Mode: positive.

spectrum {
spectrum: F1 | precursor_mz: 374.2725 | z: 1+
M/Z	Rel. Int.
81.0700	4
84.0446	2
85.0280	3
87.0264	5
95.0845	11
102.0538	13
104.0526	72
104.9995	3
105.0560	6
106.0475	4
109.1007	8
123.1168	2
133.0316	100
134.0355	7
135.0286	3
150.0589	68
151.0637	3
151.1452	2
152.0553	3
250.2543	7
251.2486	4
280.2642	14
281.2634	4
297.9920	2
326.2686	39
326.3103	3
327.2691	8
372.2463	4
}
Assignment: Ion C20H40NO3S+, likely [M+H]+ of C20H39NO3S; structure open. Likely class: Carboxylic acids and derivatives. (p = 0.99). tR 460 s.
Assigned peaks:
  81.0700 C6H9+
  87.0264 C4H7S+
  95.0845 C7H11+
  104.0526 C4H10NS+
  109.1007 C8H13+
  133.0316 C5H9O2S+
  150.0589 C5H12NO2S+
  280.2642 C18H34NO+ (C2H6O2S lost)
  326.2686 C19H36NO3+ (CH4S lost)

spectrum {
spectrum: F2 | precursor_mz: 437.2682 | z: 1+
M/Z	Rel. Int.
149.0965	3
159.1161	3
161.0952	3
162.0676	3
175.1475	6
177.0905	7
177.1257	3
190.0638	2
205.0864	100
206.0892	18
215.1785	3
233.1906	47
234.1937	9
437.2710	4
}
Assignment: The ion is C28H37O4+. (p = 0.91). tR 418 s.
Assigned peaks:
  175.1475 C13H19+
  177.0905 C11H13O2+
  205.0864 C12H13O3+
  233.1906 C16H25O+
  437.2710 C28H37O4+ (precursor)

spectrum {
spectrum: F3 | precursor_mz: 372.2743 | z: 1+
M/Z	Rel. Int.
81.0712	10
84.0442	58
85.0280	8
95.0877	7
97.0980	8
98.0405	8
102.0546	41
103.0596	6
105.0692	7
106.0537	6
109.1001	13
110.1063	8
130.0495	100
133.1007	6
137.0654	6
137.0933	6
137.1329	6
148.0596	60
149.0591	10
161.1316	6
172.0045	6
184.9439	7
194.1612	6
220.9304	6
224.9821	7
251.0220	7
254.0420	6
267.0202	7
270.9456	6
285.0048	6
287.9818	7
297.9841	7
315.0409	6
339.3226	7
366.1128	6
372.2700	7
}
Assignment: Ion C20H38NO5+, likely [M+H]+ of C20H37NO5; structure open. Likely class: Carboxylic acids and derivatives. (p = 0.92). tR 407 s.
Assigned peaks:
  84.0442 C4H6NO+
  85.0280 C4H5O2+
  102.0546 C4H8NO2+
  105.0692 C8H9+
  109.1001 C8H13+
  130.0495 C5H8NO3+
  133.1007 C10H13+
  137.1329 C10H17+
  148.0596 C5H10NO4+
  149.0591 C9H9O2+
  161.1316 C12H17+
  372.2700 C20H38NO5+ (precursor)
Candidates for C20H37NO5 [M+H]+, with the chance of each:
  2-(pentadecanoylamino)pentanedioic acid, CCCCCCCCCCCCCCC(=O)NC(CCC(=O)O)C(=O)O (in silico), p=10%
  other, p=90%

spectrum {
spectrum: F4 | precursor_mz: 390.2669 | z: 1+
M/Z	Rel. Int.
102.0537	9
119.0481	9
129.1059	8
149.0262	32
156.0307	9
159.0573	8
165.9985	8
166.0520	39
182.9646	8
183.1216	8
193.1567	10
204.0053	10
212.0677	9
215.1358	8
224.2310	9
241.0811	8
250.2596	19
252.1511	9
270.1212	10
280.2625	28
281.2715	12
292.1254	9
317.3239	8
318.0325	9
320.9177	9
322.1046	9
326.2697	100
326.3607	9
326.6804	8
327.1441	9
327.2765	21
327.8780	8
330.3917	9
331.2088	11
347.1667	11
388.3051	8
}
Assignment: The ion is C20H40NO4S+. Likely class: Carboxylic acids and derivatives. (p = 0.98). tR 393 s.
Assigned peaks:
  119.0481 C8H7O+
  149.0262 C5H9O3S+
  280.2625 C18H34NO+
  326.2697 C19H36NO3+ (CH4OS lost)

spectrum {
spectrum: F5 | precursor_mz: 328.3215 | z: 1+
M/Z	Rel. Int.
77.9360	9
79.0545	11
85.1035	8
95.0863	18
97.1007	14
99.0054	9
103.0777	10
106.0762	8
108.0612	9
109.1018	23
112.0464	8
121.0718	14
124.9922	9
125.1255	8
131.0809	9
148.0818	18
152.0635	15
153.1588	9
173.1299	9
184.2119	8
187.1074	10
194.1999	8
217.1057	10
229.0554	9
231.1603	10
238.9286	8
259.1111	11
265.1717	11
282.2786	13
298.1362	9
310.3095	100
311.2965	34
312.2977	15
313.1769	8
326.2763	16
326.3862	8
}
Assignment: The ion is C20H42NO2+. (p = 1.00). tR 492 s.
Assigned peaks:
  79.0545 C6H7+
  95.0863 C7H11+
  97.1007 C7H13+
  109.1018 C8H13+
  282.2786 C18H36NO+ (C2H6O lost)
  310.3095 C20H40NO+ (H2O lost)

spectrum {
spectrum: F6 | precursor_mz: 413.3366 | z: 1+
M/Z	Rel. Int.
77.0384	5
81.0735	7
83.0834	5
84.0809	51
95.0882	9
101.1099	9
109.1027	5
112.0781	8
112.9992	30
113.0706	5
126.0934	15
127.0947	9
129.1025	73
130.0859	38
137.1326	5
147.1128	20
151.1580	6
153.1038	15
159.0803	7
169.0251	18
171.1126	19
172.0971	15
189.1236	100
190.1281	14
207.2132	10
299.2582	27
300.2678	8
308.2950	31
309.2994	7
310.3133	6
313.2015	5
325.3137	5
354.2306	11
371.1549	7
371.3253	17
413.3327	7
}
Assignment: Ion C23H45N2O4+, likely [M+H]+ of C23H44N2O4; structure open. Likely class: Carboxylic acids and derivatives. (p = 0.97). tR 411 s.
Assigned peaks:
  77.0384 C6H5+
  84.0809 C5H10N+
  113.0706 C5H9N2O+
  129.1025 C6H13N2O+
  130.0859 C6H12NO2+
  137.1326 C10H17+
  147.1128 C6H15N2O2+
  159.0803 C11H11O+
  171.1126 C8H15N2O2+
  172.0971 C8H14NO3+
  189.1236 C8H17N2O3+
  299.2582 C18H35O3+
  300.2678 C21H34N+
  308.2950 C20H38NO+
  371.3253 C21H43N2O3+ (C2H2O lost)
  413.3327 C23H45N2O4+ (precursor)
Candidates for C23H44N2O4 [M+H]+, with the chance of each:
  CCCCCCCCCCCCCCC(=O)NCCCCC(NC(C)=O)C(=O)O (in silico), p=13%
  other, p=87%

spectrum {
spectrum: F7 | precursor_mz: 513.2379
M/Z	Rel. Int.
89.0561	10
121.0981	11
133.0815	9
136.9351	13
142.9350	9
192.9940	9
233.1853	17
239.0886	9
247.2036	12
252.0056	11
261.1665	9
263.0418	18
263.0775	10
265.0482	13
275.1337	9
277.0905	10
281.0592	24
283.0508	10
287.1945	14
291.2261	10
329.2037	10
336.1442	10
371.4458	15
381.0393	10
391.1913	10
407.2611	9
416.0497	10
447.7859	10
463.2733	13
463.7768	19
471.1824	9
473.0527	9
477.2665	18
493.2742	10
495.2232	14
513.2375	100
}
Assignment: Not annotated. tR 408 s.

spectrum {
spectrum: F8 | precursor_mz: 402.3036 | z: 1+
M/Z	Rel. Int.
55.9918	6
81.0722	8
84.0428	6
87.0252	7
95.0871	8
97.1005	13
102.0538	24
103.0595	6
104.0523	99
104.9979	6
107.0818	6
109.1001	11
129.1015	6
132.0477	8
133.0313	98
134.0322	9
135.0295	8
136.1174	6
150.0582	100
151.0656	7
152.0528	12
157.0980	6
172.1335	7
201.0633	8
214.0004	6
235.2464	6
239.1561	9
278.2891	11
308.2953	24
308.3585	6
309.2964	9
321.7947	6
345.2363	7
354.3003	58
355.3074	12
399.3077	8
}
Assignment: Ion C22H44NO3S+, likely [M+H]+ of C22H43NO3S; structure open. Likely class: Carboxylic acids and derivatives. (p = 0.96). tR 495 s.
Assigned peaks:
  87.0252 C4H7S+
  97.1005 C7H13+
  104.0523 C4H10NS+
  109.1001 C8H13+
  132.0477 C5H10NOS+
  133.0313 C5H9O2S+
  150.0582 C5H12NO2S+
  152.0528 C8H10NS+
  172.1335 C9H18NO2+
  308.2953 C20H38NO+ (C2H6O2S lost)
  354.3003 C21H40NO3+ (CH4S lost)

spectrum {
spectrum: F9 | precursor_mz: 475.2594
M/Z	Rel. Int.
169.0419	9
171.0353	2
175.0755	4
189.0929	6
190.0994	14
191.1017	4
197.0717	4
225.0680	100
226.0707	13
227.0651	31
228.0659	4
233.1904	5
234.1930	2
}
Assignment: No annotation. tR 472 s.

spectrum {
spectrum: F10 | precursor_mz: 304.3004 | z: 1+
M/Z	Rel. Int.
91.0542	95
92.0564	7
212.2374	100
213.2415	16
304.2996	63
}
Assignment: [M]+ of C21H38N: Benzododecinium, CCCCCCCCCCCC[N+](C)(C)Cc1ccccc1, or an isomer much like it. Likely class: Benzene and substituted derivatives. (p = 0.97). tR 380 s.
Assigned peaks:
  91.0542 C7H7+
  212.2374 C14H30N+ (C7H8 lost)
  304.2996 C21H38N+ (precursor)
Candidates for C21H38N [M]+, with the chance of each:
  Benzododecinium, CCCCCCCCCCCC[N+](C)(C)Cc1ccccc1, p=97%
  other, p=3%

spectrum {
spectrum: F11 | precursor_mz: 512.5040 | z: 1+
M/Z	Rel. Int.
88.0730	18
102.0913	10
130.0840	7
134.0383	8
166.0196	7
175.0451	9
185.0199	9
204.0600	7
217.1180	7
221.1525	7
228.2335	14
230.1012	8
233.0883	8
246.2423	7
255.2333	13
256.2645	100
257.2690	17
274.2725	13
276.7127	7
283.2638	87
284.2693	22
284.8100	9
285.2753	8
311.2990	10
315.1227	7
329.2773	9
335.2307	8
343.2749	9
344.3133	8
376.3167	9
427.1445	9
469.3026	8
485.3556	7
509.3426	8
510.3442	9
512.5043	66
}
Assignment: The ion is C32H66NO3+. Likely class: Fatty Acyls. (p = 0.96). tR 552 s.
Assigned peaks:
  102.0913 C5H12NO+
  246.2423 C14H32NO2+
  256.2645 C16H34NO+
  274.2725 C16H36NO2+
  283.2638 C18H35O2+
  512.5043 C32H66NO3+ (precursor)

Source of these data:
Organisms in the study include: Staphylococcus aureus, Staphylococcus haemolyticus, Acinetobacter pittii, Pantoea conspicua
MS platform: maXis
Study design: Bacterial isolates from the International Space Station were extracted with 50% methanol and profiled by C18 LC-MS/MS in positive mode. The study pairs metabolomic data with metagenomes of each isolate. Runs include isolate samples, solvent and resuspension buffer blanks.
Material: bacterial isolate extract
Method: C18 reversed phase, positive mode, maXis Impact
Extract: 50% methanol
Study: Metabolome vs Metagenome Project
